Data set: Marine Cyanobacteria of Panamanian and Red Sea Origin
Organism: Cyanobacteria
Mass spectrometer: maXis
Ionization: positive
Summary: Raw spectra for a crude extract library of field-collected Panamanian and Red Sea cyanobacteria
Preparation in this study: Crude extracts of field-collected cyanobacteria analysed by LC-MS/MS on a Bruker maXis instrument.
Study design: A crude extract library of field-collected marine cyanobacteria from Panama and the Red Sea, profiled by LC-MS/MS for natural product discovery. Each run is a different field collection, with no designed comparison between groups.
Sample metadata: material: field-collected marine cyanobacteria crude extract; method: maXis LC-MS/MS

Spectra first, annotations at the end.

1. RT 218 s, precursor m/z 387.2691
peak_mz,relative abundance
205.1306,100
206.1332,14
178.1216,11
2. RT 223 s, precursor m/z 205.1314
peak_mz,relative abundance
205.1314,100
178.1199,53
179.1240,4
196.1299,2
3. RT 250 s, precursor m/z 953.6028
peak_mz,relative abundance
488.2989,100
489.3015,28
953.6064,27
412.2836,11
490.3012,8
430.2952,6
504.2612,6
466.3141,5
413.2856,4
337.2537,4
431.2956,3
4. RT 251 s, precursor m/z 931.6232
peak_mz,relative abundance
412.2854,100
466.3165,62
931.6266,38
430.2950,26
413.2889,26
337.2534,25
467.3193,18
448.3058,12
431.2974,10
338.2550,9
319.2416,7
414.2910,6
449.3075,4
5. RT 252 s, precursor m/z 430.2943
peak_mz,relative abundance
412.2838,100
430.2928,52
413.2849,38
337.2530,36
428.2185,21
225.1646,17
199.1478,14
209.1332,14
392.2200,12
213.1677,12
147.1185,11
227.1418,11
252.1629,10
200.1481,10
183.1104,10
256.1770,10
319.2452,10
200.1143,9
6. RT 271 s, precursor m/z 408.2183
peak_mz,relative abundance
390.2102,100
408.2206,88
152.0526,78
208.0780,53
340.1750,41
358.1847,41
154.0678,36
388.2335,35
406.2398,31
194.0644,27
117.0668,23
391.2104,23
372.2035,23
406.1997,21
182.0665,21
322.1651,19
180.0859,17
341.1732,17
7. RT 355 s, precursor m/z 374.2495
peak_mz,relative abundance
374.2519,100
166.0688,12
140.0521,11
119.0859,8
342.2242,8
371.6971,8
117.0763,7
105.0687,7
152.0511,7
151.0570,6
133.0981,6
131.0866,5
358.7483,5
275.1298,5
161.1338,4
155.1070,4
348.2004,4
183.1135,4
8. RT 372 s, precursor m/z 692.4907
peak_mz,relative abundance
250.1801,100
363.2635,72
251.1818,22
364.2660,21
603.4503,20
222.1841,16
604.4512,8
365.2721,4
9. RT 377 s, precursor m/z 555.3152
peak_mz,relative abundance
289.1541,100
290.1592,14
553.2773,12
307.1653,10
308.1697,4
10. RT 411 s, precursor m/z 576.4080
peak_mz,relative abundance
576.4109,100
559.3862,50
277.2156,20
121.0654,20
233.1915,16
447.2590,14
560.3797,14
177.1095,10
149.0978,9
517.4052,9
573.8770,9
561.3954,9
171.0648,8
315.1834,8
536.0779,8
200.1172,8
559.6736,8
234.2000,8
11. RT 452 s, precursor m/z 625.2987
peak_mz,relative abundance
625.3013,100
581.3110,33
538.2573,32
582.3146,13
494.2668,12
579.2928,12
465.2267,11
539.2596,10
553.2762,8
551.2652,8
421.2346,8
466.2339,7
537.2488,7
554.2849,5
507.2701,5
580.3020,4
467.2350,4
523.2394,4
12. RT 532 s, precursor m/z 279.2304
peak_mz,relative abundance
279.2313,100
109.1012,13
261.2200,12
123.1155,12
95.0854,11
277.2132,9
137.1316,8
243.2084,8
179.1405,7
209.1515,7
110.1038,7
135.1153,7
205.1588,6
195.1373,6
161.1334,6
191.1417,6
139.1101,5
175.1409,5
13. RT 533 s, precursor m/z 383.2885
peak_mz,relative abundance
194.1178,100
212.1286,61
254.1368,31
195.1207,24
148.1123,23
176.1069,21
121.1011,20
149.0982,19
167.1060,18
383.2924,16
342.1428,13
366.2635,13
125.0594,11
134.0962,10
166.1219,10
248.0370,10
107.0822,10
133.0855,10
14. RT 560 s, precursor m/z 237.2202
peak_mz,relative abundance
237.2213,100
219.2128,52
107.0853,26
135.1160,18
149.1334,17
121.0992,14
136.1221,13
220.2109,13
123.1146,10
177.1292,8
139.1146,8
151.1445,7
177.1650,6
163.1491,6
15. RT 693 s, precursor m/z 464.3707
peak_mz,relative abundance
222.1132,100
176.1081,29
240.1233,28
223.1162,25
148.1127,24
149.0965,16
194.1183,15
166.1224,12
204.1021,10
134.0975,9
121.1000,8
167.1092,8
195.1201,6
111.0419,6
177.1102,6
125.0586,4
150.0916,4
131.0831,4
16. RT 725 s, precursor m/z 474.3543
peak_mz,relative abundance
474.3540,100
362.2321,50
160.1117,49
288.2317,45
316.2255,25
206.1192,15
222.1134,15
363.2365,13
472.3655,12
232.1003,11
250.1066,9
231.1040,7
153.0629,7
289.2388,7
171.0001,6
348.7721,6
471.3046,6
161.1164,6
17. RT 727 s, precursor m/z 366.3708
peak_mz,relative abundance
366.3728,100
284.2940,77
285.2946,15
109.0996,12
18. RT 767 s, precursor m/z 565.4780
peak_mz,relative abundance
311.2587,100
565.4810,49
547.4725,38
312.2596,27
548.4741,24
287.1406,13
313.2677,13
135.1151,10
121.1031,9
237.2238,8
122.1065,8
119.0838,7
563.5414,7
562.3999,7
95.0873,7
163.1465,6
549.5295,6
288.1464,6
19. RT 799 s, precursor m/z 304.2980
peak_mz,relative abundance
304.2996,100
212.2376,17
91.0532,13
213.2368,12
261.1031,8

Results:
1 (387.2691): The ion is C20H36N4NaO2+.
Annotated peaks: 205.1306 C10H18N2NaO+
2 (205.1314): The ion is C10H18N2NaO+.
Annotated peaks: 178.1199 C9H17NNaO+ (loss of HCN); 205.1314 precursor
3 (953.6028): The ion is C52H86N2NaO12+. Class: Steroids and steroid derivatives.
4 (931.6232): The ion is C52H87N2O12+. Class: Steroids and steroid derivatives.
Annotated peaks: 337.2534 C24H33O+; 412.2854 C26H38NO3+; 430.2950 C26H40NO4+; 448.3058 C26H42NO5+; 466.3165 C26H44NO6+; 931.6266 precursor
5 (430.2943): The ion is C26H40NO4+.
Annotated peaks: 147.1185 C11H15+; 199.1478 C15H19+; 209.1332 C16H17+; 225.1646 C17H21+; 227.1418 C16H19O+; 319.2452 C24H31+; 337.2530 C24H33O+ (loss of C2H7NO3); 412.2838 C26H38NO3+ (loss of H2O); 430.2928 precursor
6 (408.2183): The ion is C22H34NO4S+.
Annotated peaks: 152.0526 C8H10NS+; 154.0678 C8H12NS+; 180.0859 C10H14NS+; 194.0644 C10H12NOS+; 322.1651 C21H24NS+ (loss of CH10O4); 340.1750 C21H26NOS+ (loss of CH8O3); 358.1847 C21H28NO2S+ (loss of CH6O2); 372.2035 C22H30NO2S+ (loss of 2 H2O); 390.2102 C22H32NO3S+ (loss of H2O); 408.2206 precursor
7 (374.2495): Likely formula C23H35NOS ([M+H]+, ion C23H36NOS+).
Candidates for C23H35NOS [M+H]+, with the chance of each: Curacin A, C=CCC(CCC(C)=CC=CCCC=CC1CSC(C2CC2C)=N1)OC: 0.47; C=CCCC1=NC(C=CCCC=CC=C(C)CCC(CC=C)OC)CS1: 0.26; C=C1C=C2C(CSCCN)CC3C4CCC(=O)C4(C)CCC3C2(C)CC1: 0.05; none of these: 0.22
Annotated peaks: 105.0687 C8H9+; 119.0859 C9H11+; 131.0866 C10H11+; 140.0521 C7H10NS+; 151.0570 C9H11S+; 161.1338 C12H17+; 166.0688 C9H12NS+; 342.2242 C22H32NS+ (loss of CH4O); 374.2519 precursor
8 (692.4907): Likely formula C37H65N5O7 ([M+H]+, ion C37H66N5O7+). Class: Carboxylic acids and derivatives.
Candidates for C37H65N5O7 [M+H]+, with the chance of each: C#CCCCCC(C)C(=O)N(C)C(C(=O)N(C)C(C(=O)NC(C(=O)N(C)C(C(=O)NC(C)C(=O)O)C(C)CC)C(C)CC)C(C)C)C(C)C (in silico): 0.22; none of these: 0.78
Annotated peaks: 222.1841 C14H24NO+; 250.1801 C15H24NO2+; 603.4503 C34H59N4O5+ (loss of C3H7NO2)
9 (555.3152): The ion is C24H54NaO8P2+. Class: Organic phosphoric acids and derivatives.
10 (576.4080): The ion is C30H58NO9+.
Annotated peaks: 121.0654 C8H9O+; 149.0978 C10H13O+; 171.0648 C8H11O4+; 233.1915 C16H25O+; 277.2156 C18H29O2+; 447.2590 C22H39O9+; 517.4052 C29H57O7+ (loss of CHNO2); 559.3862 C30H55O9+ (loss of NH3); 560.3797 C29H54NO9+ (loss of CH4); 576.4109 precursor
11 (625.2987): Likely formula C36H40N4O6 ([M+H]+, ion C36H41N4O6+). Class: Tetrapyrroles and derivatives.
Annotated peaks: 523.2394 C31H31N4O4+; 537.2488 C32H33N4O4+ (loss of C4H8O2); 538.2573 C34H36NO5+ (loss of C2H5N3O); 551.2652 C33H35N4O4+ (loss of C3H6O2); 554.2849 C35H40NO5+ (loss of CHN3O); 579.2928 C35H39N4O4+ (loss of CH2O2); 581.3110 C35H41N4O4+ (loss of CO2); 625.3013 precursor
12 (279.2304): The ion is C18H31O2+.
Annotated peaks: 95.0854 C7H11+; 109.1012 C8H13+; 123.1155 C9H15+; 135.1153 C10H15+; 137.1316 C10H17+; 139.1101 C9H15O+; 161.1334 C12H17+; 191.1417 C13H19O+ (loss of C5H12O); 195.1373 C12H19O2+ (loss of C6H12); 205.1588 C14H21O+ (loss of C4H10O); 209.1515 C13H21O2+ (loss of C5H10); 243.2084 C18H27+ (loss of 2 H2O); 261.2200 C18H29O+ (loss of H2O); 279.2313 precursor
13 (383.2885): Likely formula C21H35NO4 ([M+NH4]+, ion C21H39N2O4+).
Annotated peaks: 107.0822 C3H11N2O2+; 121.1011 C9H13+; 125.0594 C7H9O2+; 134.0962 C9H12N+; 148.1123 C10H14N+; 166.1219 C10H16NO+; 167.1060 C10H15O2+; 176.1069 C11H14NO+; 194.1178 C11H16NO2+; 212.1286 C11H18NO3+; 254.1368 C13H20NO4+; 366.2635 C21H36NO4+ (loss of NH3); 383.2924 precursor
14 (237.2202): The ion is C16H29O+.
Annotated peaks: 107.0853 C8H11+; 135.1160 C10H15+; 149.1334 C11H17+ (loss of C5H12O); 163.1491 C12H19+ (loss of C4H10O); 177.1650 C13H21+ (loss of C3H8O); 219.2128 C16H27+ (loss of H2O); 237.2213 precursor
15 (464.3707): The ion is C28H50NO4+.
Annotated peaks: 121.1000 C9H13+; 125.0586 C7H9O2+; 134.0975 C9H12N+; 148.1127 C10H14N+; 149.0965 C10H13O+; 150.0916 C9H12NO+; 166.1224 C10H16NO+; 176.1081 C11H14NO+; 194.1183 C11H16NO2+; 204.1021 C12H14NO2+; 222.1132 C12H16NO3+; 240.1233 C12H18NO4+
16 (474.3543): The ion is C29H48NO4+.
Annotated peaks: 160.1117 C11H14N+; 206.1192 C12H16NO2+; 222.1134 C12H16NO3+; 250.1066 C13H16NO4+; 288.2317 C19H30NO+; 289.2388 C16H33O4+; 316.2255 C20H30NO2+; 362.2321 C21H32NO4+; 474.3540 precursor
17 (366.3708): The ion is C24H48NO+.
Annotated peaks: 109.0996 C8H13+; 284.2940 C18H38NO+ (loss of C6H10); 366.3728 precursor
18 (565.4780): Likely formula C35H64O5 ([M+H]+, ion C35H65O5+). Class: Glycerolipids.
Annotated peaks: 95.0873 C7H11+; 119.0838 C9H11+; 121.1031 C9H13+; 135.1151 C10H15+; 163.1465 C12H19+; 237.2238 C16H29O+; 311.2587 C19H35O3+; 547.4725 C35H63O4+ (loss of H2O); 565.4810 precursor
19 (304.2980): The ion is C21H38N+.
Annotated peaks: 91.0532 C7H7+; 212.2376 C14H30N+ (loss of C7H8); 304.2996 precursor
